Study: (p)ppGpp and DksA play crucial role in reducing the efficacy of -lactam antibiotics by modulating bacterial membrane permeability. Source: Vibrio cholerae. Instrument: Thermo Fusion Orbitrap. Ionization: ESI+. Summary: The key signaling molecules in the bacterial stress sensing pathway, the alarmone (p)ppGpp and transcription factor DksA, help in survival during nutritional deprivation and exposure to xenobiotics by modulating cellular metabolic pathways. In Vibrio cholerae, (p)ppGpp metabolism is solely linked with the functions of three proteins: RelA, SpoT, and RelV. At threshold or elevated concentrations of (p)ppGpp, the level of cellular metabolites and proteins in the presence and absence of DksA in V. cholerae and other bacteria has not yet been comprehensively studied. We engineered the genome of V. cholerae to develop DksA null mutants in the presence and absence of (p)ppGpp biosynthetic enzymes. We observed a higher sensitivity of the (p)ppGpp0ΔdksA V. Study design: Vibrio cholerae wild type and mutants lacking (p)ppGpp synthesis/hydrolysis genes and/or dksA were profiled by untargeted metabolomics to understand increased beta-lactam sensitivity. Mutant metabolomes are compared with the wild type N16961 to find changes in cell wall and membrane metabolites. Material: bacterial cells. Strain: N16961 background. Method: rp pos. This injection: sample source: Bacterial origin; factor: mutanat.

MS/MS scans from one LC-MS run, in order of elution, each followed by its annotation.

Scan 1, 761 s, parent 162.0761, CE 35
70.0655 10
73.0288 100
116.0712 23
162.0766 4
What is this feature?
The ion is C6H12NO4+. Confidence 0.99.
Peak assignments: 70.0655 C4H8N+ (loss of C2H4O4); 73.0288 C3H5O2+ (loss of C3H7NO2); 116.0712 C5H10NO2+ (loss of CH2O2); 162.0766 precursor

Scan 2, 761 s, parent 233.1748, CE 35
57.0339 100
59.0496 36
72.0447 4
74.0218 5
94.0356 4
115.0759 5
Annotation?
The ion is C12H25O4+. Confidence 0.98.
Structure candidates, most likely first: C=CCOCC(C)OCC(C)OCC(C)O as [M+H]+: 5%; Tetrapropylene glycol, CC(O)COC(C)COC(C)COC(C)CO as [M+H-H2O]+: 5%; not listed: 90%
Peak assignments: 57.0339 C3H5O+; 59.0496 C3H7O+; 115.0759 C6H11O2+

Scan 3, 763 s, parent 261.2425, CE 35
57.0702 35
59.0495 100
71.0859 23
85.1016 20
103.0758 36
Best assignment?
Likely formula C15H32O3 ([M+H]+, ion C15H33O3+). Class: Organooxygen compounds. Confidence 0.97.
Structure candidates for C15H32O3 [M+H]+, most likely first: 1-[2-(2-methoxyethoxy)ethoxy]decane, CCCCCCCCCCOCCOCCOC: 45%; not listed: 55%
Peak assignments: 57.0702 C4H9+; 59.0495 C3H7O+; 71.0859 C5H11+; 85.1016 C6H13+; 103.0758 C5H11O2+

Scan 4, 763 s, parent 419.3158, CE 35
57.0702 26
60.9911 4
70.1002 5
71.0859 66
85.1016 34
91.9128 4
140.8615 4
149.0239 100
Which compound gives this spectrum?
C26H43O4+ fits the precursor and fragments; [M+H]+ of C26H42O4. Structure not assigned.
Peak assignments: 57.0702 C4H9+; 71.0859 C5H11+; 85.1016 C6H13+; 149.0239 C8H5O3+

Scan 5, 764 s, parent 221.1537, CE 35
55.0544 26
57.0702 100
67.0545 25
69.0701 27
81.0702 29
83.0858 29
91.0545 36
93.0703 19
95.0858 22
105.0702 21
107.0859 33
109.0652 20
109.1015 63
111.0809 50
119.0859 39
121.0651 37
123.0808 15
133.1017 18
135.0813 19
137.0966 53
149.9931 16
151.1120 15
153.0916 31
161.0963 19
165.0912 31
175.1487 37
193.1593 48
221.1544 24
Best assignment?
The ion is C14H21O2+. Confidence 1.00.
Peak assignments: 55.0544 C4H7+; 57.0702 C4H9+; 67.0545 C5H7+; 69.0701 C5H9+; 81.0702 C6H9+; 83.0858 C6H11+; 91.0545 C7H7+; 93.0703 C7H9+; 95.0858 C7H11+; 105.0702 C8H9+; 107.0859 C8H11+; 109.0652 C7H9O+; 109.1015 C8H13+; 111.0809 C7H11O+; 119.0859 C9H11+; 121.0651 C8H9O+; 123.0808 C8H11O+ (loss of C6H10O); 133.1017 C10H13+ (loss of C4H8O2); 135.0813 C9H11O+ (loss of C5H10O); 137.0966 C9H13O+ (loss of C5H8O); 151.1120 C10H15O+ (loss of C4H6O); 153.0916 C9H13O2+ (loss of C5H8); 161.0963 C11H13O+ (loss of C3H8O); 165.0912 C10H13O2+ (loss of C4H8); 175.1487 C13H19+ (loss of CH2O2); 193.1593 C13H21O+ (loss of CO); 221.1544 precursor

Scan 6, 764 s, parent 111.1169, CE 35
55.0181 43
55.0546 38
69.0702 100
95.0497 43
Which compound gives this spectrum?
The ion is C8H15+. Confidence 1.00.
Structure candidates for C8H16O [M+H-H2O]+, most likely first: 1-Octen-3-ol, C=CC(O)CCCCC: 4%; 2-methylhept-3-en-2-ol, CCCC=CC(C)(C)O: 4%; 2-Octen-4-ol, CC=CC(O)CCCC: 4%; not listed: 88%
Peak assignments: 55.0546 C4H7+ (loss of C4H8); 69.0702 C5H9+ (loss of C3H6)

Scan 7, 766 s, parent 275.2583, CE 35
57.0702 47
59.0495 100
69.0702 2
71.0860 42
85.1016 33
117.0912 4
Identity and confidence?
Likely formula C16H34O3 ([M+H]+, ion C16H35O3+). Confidence 0.99.
Structure candidates for C16H34O3 [M+H]+, most likely first: 1-(1-decoxypropan-2-yloxy)propan-2-ol, CCCCCCCCCCOCC(C)OCC(C)O: 11%; CC(C)CCCC(C)CCOCC(C)OCC(C)O (in silico): 8%; not listed: 81%
Peak assignments: 57.0702 C4H9+; 59.0495 C3H7O+; 71.0860 C5H11+; 85.1016 C6H13+

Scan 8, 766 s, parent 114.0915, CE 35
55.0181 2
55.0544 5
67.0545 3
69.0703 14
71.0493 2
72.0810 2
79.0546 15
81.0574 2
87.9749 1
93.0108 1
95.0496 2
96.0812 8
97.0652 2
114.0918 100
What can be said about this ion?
The ion is C6H12NO+. Confidence 1.00.
Peak assignments: 55.0181 C3H3O+ (loss of C3H9N); 55.0544 C4H7+ (loss of C2H5NO); 67.0545 C5H7+ (loss of CH5NO); 69.0703 C5H9+ (loss of CH3NO); 71.0493 C4H7O+ (loss of C2H5N); 72.0810 C4H10N+ (loss of C2H2O); 79.0546 C6H7+ (loss of H2O + NH3); 96.0812 C6H10N+ (loss of H2O); 97.0652 C6H9O+ (loss of NH3); 114.0918 precursor

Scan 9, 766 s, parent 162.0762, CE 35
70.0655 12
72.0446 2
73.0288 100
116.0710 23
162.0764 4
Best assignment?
The ion is C6H12NO4+. Confidence 0.99.
Peak assignments: 70.0655 C4H8N+ (loss of C2H4O4); 73.0288 C3H5O2+ (loss of C3H7NO2); 116.0710 C5H10NO2+ (loss of CH2O2); 162.0764 precursor

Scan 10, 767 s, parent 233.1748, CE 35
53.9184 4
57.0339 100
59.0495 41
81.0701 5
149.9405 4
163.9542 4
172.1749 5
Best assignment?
The ion is C12H25O4+. Confidence 0.98.
Structure candidates, most likely first: C=CCOCC(C)OCC(C)OCC(C)O as [M+H]+: 5%; Tetrapropylene glycol, CC(O)COC(C)COC(C)COC(C)CO as [M+H-H2O]+: 5%; not listed: 90%
Peak assignments: 57.0339 C3H5O+; 59.0495 C3H7O+; 81.0701 C6H9+

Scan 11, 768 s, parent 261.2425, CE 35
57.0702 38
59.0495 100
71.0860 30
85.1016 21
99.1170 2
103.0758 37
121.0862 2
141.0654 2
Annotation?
Likely formula C15H32O3 ([M+H]+, ion C15H33O3+). Class: Organooxygen compounds. Confidence 0.97.
Structure candidates for C15H32O3 [M+H]+, most likely first: 1-[2-(2-methoxyethoxy)ethoxy]decane, CCCCCCCCCCOCCOCCOC: 45%; not listed: 55%
Peak assignments: 57.0702 C4H9+; 59.0495 C3H7O+; 71.0860 C5H11+; 85.1016 C6H13+; 103.0758 C5H11O2+

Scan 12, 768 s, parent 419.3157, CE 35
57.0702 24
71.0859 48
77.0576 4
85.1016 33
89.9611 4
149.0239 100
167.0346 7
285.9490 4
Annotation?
Formula only (level 4): C26H42O4, [M+H]+.
Peak assignments: 57.0702 C4H9+; 71.0859 C5H11+; 85.1016 C6H13+; 149.0239 C8H5O3+; 167.0346 C8H7O4+
